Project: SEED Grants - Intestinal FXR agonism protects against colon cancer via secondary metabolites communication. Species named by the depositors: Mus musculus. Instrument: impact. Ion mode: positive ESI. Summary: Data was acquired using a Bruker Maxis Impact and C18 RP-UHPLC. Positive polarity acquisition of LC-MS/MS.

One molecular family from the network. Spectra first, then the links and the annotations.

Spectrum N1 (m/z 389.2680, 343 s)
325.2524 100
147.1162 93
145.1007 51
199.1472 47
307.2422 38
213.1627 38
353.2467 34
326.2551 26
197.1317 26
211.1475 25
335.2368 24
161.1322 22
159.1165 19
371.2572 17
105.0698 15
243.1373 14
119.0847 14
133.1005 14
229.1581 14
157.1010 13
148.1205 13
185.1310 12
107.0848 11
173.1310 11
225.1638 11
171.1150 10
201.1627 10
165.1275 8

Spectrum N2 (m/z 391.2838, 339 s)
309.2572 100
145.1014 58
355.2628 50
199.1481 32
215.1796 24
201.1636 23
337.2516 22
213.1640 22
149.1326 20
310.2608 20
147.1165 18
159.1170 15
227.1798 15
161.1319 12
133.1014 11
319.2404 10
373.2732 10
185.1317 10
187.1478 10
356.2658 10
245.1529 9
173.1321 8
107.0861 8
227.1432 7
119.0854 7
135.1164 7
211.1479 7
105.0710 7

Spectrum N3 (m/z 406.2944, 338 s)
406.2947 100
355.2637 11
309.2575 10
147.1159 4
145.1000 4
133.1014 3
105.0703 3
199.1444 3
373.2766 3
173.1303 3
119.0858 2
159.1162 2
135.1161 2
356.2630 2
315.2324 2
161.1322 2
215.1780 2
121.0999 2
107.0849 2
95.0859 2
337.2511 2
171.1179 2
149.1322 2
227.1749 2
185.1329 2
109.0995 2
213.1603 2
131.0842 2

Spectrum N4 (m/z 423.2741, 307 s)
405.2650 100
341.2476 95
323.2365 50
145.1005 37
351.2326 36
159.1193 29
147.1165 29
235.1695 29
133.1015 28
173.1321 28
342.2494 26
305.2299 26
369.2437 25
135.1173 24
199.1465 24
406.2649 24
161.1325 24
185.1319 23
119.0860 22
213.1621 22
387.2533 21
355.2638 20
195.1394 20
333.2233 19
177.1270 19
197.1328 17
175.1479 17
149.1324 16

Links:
N2 to N3: +15.0107, +HN
N1 to N2: +2.0157, +H2
N2 to N4: +31.9903, +O2

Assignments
N2: Peaks explained: 309.2572 C23H33+, 145.1014 C11H13+. C24H38O4, seen as [M+H]+. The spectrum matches 12-Ketolithocholic acid, CC(CCC(=O)O)C1CCC2C3CCC4CC(O)CCC4(C)C3CC(=O)C12C (MSI level 2).
N3: Level 3: related to the [M+H]+ ion of methyl (3alpha)-3-hydroxy-12-oxocholan-24-oate, COC(=O)CCC(C)C1CCC2C3CCC4CC(O)CCC4(C)C3CC(=O)C12C, with +N -CH (+0.9952 Da). So [M+H]+ of C24H39NO4. The scaffold is a hypothesis.
N1: Peaks explained: 325.2524 C23H33O+, 307.2422 C23H31+, 213.1627 C16H21+, 199.1472 C15H19+, 147.1162 C11H15+, 145.1007 C11H13+. The ion is C24H37O4+. Confidence 1.00.
N4: Peaks explained: 405.2650 C24H37O5+, 341.2476 C23H33O2+, 323.2365 C23H31O+, 145.1005 C11H13+. Likely formula C24H38O6 ([M+H]+, ion C24H39O6+). Confidence 0.91.
